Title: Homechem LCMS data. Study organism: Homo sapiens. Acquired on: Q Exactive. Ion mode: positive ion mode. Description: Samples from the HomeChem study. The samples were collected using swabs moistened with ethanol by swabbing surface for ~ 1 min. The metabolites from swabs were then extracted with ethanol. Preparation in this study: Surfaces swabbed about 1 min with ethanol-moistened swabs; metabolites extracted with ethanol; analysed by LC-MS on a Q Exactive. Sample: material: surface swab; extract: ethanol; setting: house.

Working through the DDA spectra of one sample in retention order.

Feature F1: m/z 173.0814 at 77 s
81.070;15.5 [C6H9+ (loss of C2H4O4)] 83.049;18.0 [C5H7O+ (loss of C3H6O3)] 88.926;5.7 91.113;5.2 99.044;25.9 [C5H7O2+ (loss of C3H6O2)] 99.080;6.0 [C6H11O+ (loss of C2H2O3)] 101.060;38.4 [C5H9O2+ (loss of C3H4O2)] 109.065;22.9 [C7H9O+ (loss of CH2O2 + H2O)] 111.044;57.0 [C6H7O2+ (loss of C2H6O2)] 113.060;27.7 [C6H9O2+ (loss of C2H4O2)] 122.019;13.0 127.075;14.4 [C7H11O2+ (loss of CH2O2)] 129.055;23.1 [C6H9O3+ (loss of C2H4O)] 131.086;13.7 137.060;31.9 [C8H9O2+ (loss of 2 H2O)] 142.181;4.7 144.073;5.9 145.101;24.8 150.014;20.0 155.070;48.1 [C8H11O3+ (loss of H2O)] 158.073;6.3 173.082;100.0 [C8H13O4+ (precursor)]
-> Composition C8H13O4+; not identified further.

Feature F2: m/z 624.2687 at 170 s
87.045;3.4 91.055;8.9 [C7H7+] 95.049;5.5 [C6H7O+] 99.993;3.3 107.049;3.6 109.065;24.4 [C7H9O+] 119.049;3.9 133.029;9.8 [C8H5O2+] 135.045;3.7 137.060;64.2 [C8H9O2+] 165.055;71.1 [C9H9O3+] 167.071;9.1 [C9H11O3+] 197.081;100.0 [C10H13O4+] 198.083;4.1 209.082;5.8 [C11H13O4+] 235.096;5.1 [C13H15O4+] 319.118;19.1 [C17H19O6+] 331.118;13.4 [C18H19O6+] 489.567;4.1
-> Ion C30H42NO13+, likely [M+NH4]+ of C30H38O13; structure open. Class: Dibenzylbutane lignans.

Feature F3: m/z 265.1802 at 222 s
79.054;25.1 [C6H7+] 81.070;50.8 [C6H9+] 93.070;49.1 [C7H9+] 95.049;29.0 [C6H7O+] 95.086;33.6 [C7H11+] 99.044;37.4 [C5H7O2+] 105.070;38.1 [C8H9+] 107.086;49.8 [C8H11+] 109.065;30.3 [C7H9O+] 109.101;31.9 [C8H13+] 119.086;38.6 [C9H11+] 121.065;38.3 [C8H9O+] 121.101;38.0 123.081;25.1 131.086;22.7 [C10H11+] 133.101;50.9 135.081;25.4 135.117;58.7 [C10H15+] 137.096;33.1 [C9H13O+] 143.086;46.2 [C11H11+] 145.101;37.5 147.117;22.5 [C11H15+] 149.096;24.2 153.128;28.9 [C10H17O+] 157.102;29.3 159.117;63.4 [C12H15+] 161.096;80.0 [C11H13O+] 175.112;22.8 [C12H15O+ (loss of C4H10O2)] 177.128;35.4 [C12H17O+ (loss of C4H8O2)] 187.112;28.6 [C13H15O+ (loss of C3H10O2)] 201.164;23.1 [C15H21+ (loss of CH2O2 + H2O)] 205.123;34.1 [C13H17O2+ (loss of C3H8O)] 229.159;31.4 [C16H21O+ (loss of 2 H2O)] 247.133;44.0 247.170;51.2 [C16H23O2+ (loss of H2O)] 265.180;100.0 [C16H25O3+ (precursor)]
-> Composition C16H25O3+; not identified further.

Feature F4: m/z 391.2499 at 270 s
81.070;30.8 [C6H9+] 83.049;45.7 [C5H7O+] 93.070;50.8 [C7H9+] 95.049;39.5 [C6H7O+] 95.086;50.7 [C7H11+] 97.065;31.2 [C6H9O+] 99.044;67.6 [C5H7O2+] 99.081;35.8 [C6H11O+] 105.070;37.6 [C8H9+] 107.086;74.5 [C8H11+] 109.065;74.4 [C7H9O+] 109.101;34.9 [C8H13+] 111.081;36.1 [C7H11O+] 119.086;44.6 [C9H11+] 121.101;42.1 123.081;79.6 125.096;100.0 127.112;86.9 [C8H15O+] 133.101;41.5 135.080;43.0 137.096;34.6 [C9H13O+] 139.075;34.0 [C8H11O2+] 145.102;41.7 147.117;39.8 [C11H15+] 149.096;48.8 155.107;39.7 [C9H15O2+] 159.117;30.7 [C12H15+] 161.096;30.7 [C11H13O+] 163.112;69.6 [C11H15O+] 165.128;36.2 [C11H17O+] 187.112;45.5 [C13H15O+] 189.128;50.5 [C13H17O+] 193.159;36.1 [C13H21O+] 205.123;93.6 [C13H17O2+] 357.243;32.8 375.254;54.8
-> Composition C23H35O5+; not identified further.

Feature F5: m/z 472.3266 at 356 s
79.055;5.4 [C6H7+] 81.070;10.8 [C6H9+] 83.050;4.8 [C5H7O+] 83.086;5.5 [C6H11+] 85.065;5.2 [C5H9O+] 91.054;31.3 [C7H7+] 93.070;100.0 [C7H9+] 95.049;14.4 [C6H7O+] 95.086;7.2 [C7H11+] 97.101;7.0 [C7H13+] 99.044;3.7 99.081;3.9 105.045;2.7 105.070;5.2 [C8H9+] 107.086;14.3 [C8H11+] 109.065;6.3 [C7H9O+] 109.101;7.8 [C8H13+] 111.081;17.2 [C7H11O+] 119.086;4.4 [C9H11+] 121.101;4.8 123.081;3.6 125.096;17.7 127.112;3.7 131.086;3.4 133.101;4.3 135.117;3.9 143.107;10.6 [C8H15O2+] 147.117;3.8 149.096;5.0 151.112;4.3 [C10H15O+] 163.113;5.0 [C11H15O+] 165.128;2.7 175.111;3.6 437.294;3.4 447.350;2.7 454.340;7.4
-> Ion formula probably C25H46NO7+.

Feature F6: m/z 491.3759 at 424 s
79.055;29.4 [C6H7+] 81.070;100.0 [C6H9+] 83.086;19.3 [C6H11+] 85.065;23.8 [C5H9O+] 91.054;22.1 [C7H7+] 93.070;79.2 [C7H9+] 95.086;88.4 [C7H11+] 97.065;20.4 [C6H9O+] 101.060;36.3 [C5H9O2+] 105.070;58.5 [C8H9+] 107.086;93.2 [C8H11+] 109.065;28.1 [C7H9O+] 109.101;79.7 [C8H13+] 111.081;32.5 [C7H11O+] 119.086;58.0 [C9H11+] 121.101;74.4 123.117;19.3 [C9H15+] 125.096;46.5 127.112;26.2 [C8H15O+] 131.086;23.5 [C10H11+] 133.101;51.3 135.117;37.8 [C10H15+] 145.101;34.9 147.117;38.4 [C11H15+] 149.097;41.0 149.133;53.2 [C11H17+] 151.112;26.3 [C10H15O+] 157.101;21.5 [C12H13+] 159.117;51.8 [C12H15+] 167.107;31.4 [C10H15O2+] 175.148;19.2 [C13H19+] 209.117;21.6 [C12H17O3+] 347.294;52.4 [C23H39O2+] 437.341;25.7 [C30H45O2+ (loss of 3 H2O)] 455.354;27.4 [C30H47O3+ (loss of 2 H2O)] 473.365;30.4 [C30H49O4+ (loss of H2O)]
-> Formula only (level 4): ion C30H51O5+; adduct uncertain.

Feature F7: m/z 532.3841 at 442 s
81.070;10.6 [C6H9+] 91.054;6.0 [C7H7+] 93.070;7.4 [C7H9+] 95.049;12.0 [C6H7O+] 95.086;21.7 [C7H11+] 97.065;5.2 [C6H9O+] 99.044;8.4 [C5H7O2+] 107.086;6.8 [C8H11+] 109.065;8.6 [C7H9O+] 109.101;8.6 [C8H13+] 111.081;8.0 [C7H11O+] 119.086;100.0 [C9H11+] 119.963;5.3 120.089;35.7 121.101;6.0 133.065;9.3 [C9H9O+] 134.068;6.6 135.117;6.5 [C10H15+] 139.075;33.8 [C8H11O2+] 149.132;6.5 [C11H17+] 167.070;18.3 [C9H11O3+] 223.924;6.1 241.108;10.3 [C12H17O5+] 285.751;6.9 295.700;5.9 313.273;29.1 [C19H37O3+] 497.345;22.1 523.706;6.2
-> Ion C28H54NO8+, likely [M+NH4]+ of C28H50O8; structure open.
